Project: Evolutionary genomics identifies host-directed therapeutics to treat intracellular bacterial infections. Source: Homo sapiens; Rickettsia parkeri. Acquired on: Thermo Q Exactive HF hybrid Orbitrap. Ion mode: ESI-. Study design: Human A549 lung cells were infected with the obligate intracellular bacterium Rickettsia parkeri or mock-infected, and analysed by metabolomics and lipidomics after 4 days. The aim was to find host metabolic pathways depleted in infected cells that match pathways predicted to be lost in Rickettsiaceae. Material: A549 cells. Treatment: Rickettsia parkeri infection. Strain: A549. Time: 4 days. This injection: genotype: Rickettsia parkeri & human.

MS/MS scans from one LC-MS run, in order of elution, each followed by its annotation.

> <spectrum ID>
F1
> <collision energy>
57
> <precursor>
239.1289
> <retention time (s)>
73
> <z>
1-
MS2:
1. 239.129, Intensität 10 (C13H19O4- precursor)
2. 195.139, Intensität 100 (C12H19O2-)
3. 179.107, Intensität 5 (C11H15O2-)
4. 167.144, Intensität 6 (C11H19O-)
5. 111.081, Intensität 4
6. 109.066, Intensität 4 (C7H9O-)
Assignment: Ion C13H19O4-, likely [M-H]- of C13H20O4; structure open. Estimated probability 0.99.
Chance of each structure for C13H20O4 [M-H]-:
CC(C)CC(=O)C1=C(O)C(CC(C)C)OC1=O, p=0.08
2-heptyl-4-methylidene-5-oxooxolane-3-carboxylic acid, C=C1C(=O)OC(CCCCCCC)C1C(=O)O, p=0.03
none of these, p=0.89

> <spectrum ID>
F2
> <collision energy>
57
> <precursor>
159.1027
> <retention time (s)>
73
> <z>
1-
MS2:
1. 159.103, Intensität 39 (C8H15O3- precursor)
2. 113.097, Intensität 20 (C7H13O-)
3. 109.104, Intensität 6
4. 92.996, Intensität 7
5. 87.045, Intensität 22 (C4H7O2-)
6. 73.029, Intensität 8 (C3H5O2-)
7. 59.014, Intensität 100 (C2H3O2-)
Assignment: Ion formula C8H15O3-; adduct and structure open. Estimated probability 0.99.

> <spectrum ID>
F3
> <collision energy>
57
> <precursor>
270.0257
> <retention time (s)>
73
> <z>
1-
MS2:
1. 270.026, Intensität 100 (C10H8NO8- precursor)
2. 226.036, Intensität 65 (C9H8NO6-)
3. 138.019, Intensität 21 (C6H4NO3-)
4. 137.012, Intensität 6
5. 122.025, Intensität 6 (C6H4NO2-)
6. 121.029, Intensität 5 (C7H5O2-)
7. 119.930, Intensität 3
8. 108.021, Intensität 14 (C6H4O2-•)
9. 95.013, Intensität 3 (C5H3O2-)
10. 65.998, Intensität 5 (C3NO-)
Assignment: Ion C10H8NO8-, likely [M-H]- of C10H9NO8; structure open. Estimated probability 0.93.

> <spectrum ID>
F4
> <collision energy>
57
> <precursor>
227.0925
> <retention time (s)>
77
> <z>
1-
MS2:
1. 227.092, Intensität 33 (C11H15O5- precursor)
2. 209.082, Intensität 5 (C11H13O4-)
3. 183.102, Intensität 17 (C10H15O3-)
4. 165.129, Intensität 8
5. 165.092, Intensität 3
6. 142.992, Intensität 6
7. 139.113, Intensität 100 (C9H15O-)
8. 126.905, Intensität 24
9. 92.996, Intensität 5
10. 59.014, Intensität 4
Assignment: Ion C11H15O5-, likely [M-H]- of C11H16O5; structure open. Estimated probability 0.99.

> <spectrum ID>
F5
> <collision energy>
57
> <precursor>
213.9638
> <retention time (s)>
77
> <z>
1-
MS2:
1. 213.964, Intensität 100 (C7H4NO3S2- precursor)
2. 150.002, Intensität 12 (C7H4NOS-)
3. 134.007, Intensität 83 (C7H4NS-)
4. 57.976, Intensität 37 (CNS-)
Assignment: Ion C7H4NO3S2-, likely [M-H]- of C7H5NO3S2; structure open. Estimated probability 1.00.
Chance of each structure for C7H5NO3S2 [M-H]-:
2-Benzothiazolesulfonic acid, O=S(=O)(O)c1nc2ccccc2s1, p=0.50
none of these, p=0.50

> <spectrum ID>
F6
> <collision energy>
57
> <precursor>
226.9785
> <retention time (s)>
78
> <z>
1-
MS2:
1. 142.993, Intensität 2
2. 139.113, Intensität 6
3. 126.905, Intensität 6
4. 112.986, Intensität 100 (C2F3O2-)
5. 92.996, Intensität 2
6. 68.996, Intensität 86 (CF3-)
Assignment: Ion formula C4HF6O4-; adduct and structure open. Estimated probability 0.96.

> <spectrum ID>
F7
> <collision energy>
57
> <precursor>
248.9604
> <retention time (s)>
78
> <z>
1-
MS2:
1. 248.960, Intensität 7 (C4F6NaO4- precursor)
2. 196.968, Intensität 4
3. 154.974, Intensität 86 (C2F4NaO2-)
4. 152.978, Intensität 18
5. 112.986, Intensität 100 (C2F3O2-)
6. 68.996, Intensität 75 (CF3-)
7. 60.987, Intensität 14
8. 58.991, Intensität 10
Assignment: Ion formula C4F6NaO4-; adduct and structure open. Another ion of the same compound would help confirm this. Estimated probability 0.94.

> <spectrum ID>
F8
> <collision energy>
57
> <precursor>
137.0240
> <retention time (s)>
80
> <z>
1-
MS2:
1. 137.024, Intensität 16 (C7H5O3- precursor)
2. 93.035, Intensität 100 (C6H5O-)
3. 65.040, Intensität 4 (C5H5-)
Assignment: Ion C7H5O3-, likely [M-H]- of C7H6O3; structure open. Estimated probability 0.99.
Chance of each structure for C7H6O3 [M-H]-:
Salicylic acid, O=C(O)c1ccccc1O, p=0.49
4-Hydroxybenzoic acid, O=C(O)c1ccc(O)cc1, p=0.18
none of these, p=0.33

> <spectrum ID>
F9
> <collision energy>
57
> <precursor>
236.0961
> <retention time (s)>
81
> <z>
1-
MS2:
1. 236.096, Intensität 73 (C9H18NO4S- precursor)
2. 172.134, Intensität 9 (C9H18NO2-)
3. 126.129, Intensität 4
4. 79.957, Intensität 100
Assignment: Ion C9H18NO4S-, likely [M-H]- of C9H19NO4S; structure open. Estimated probability 0.99.
Chance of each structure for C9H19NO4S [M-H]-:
(dibutylamino)-oxomethanesulfonic acid, CCCCN(CCCC)C(=O)S(=O)(=O)O, p=0.11
none of these, p=0.89

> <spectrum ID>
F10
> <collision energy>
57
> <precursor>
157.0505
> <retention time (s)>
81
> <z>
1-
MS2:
1. 157.051, Intensität 14 (C7H9O4- precursor)
2. 113.061, Intensität 100 (C6H9O2-)
Assignment: Ion C7H9O4-, likely [M-H]- of C7H10O4; structure open. Estimated probability 0.90.

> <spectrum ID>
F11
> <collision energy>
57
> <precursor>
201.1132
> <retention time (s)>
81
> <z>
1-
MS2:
1. 201.113, Intensität 100 (C10H17O4- precursor)
2. 183.102, Intensität 25 (C10H15O3-)
3. 180.992, Intensität 1
4. 166.833, Intensität 3
5. 164.836, Intensität 11
6. 157.124, Intensität 3 (C9H17O2-)
7. 157.087, Intensität 2
8. 139.113, Intensität 47 (C9H15O-)
9. 111.082, Intensität 3 (C7H11O-)
10. 57.034, Intensität 3 (C3H5O-)
Assignment: C10H18O4, [M-H]-: Sebacic acid or an isomer (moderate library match). O=C(O)CCCCCCCCC(=O)O

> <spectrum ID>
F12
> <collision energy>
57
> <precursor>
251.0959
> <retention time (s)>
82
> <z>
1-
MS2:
1. 251.096, Intensität 100 (C10H19O5S- precursor)
2. 135.871, Intensität 3
3. 120.960, Intensität 66 (C2HO4S-)
4. 116.996, Intensität 4
5. 111.939, Intensität 3
6. 96.960, Intensität 7 (HO4S-)
7. 79.957, Intensität 72
8. 76.970, Intensität 43 (CHO2S-)
9. 68.996, Intensität 4
Assignment: Ion C10H19O5S-, likely [M-H]- of C10H20O5S; structure open. Estimated probability 0.98.
Chance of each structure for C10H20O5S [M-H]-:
2-octoxy-2-oxoethanesulfonic acid, CCCCCCCCOC(=O)CS(=O)(=O)O, p=0.47
2-(6-methylheptoxy)-2-oxoethanesulfonic acid, CC(C)CCCCCOC(=O)CS(=O)(=O)O, p=0.06
CCCCC(CC)COC(=O)CS(=O)(=O)O (in silico), p=0.05
none of these, p=0.42
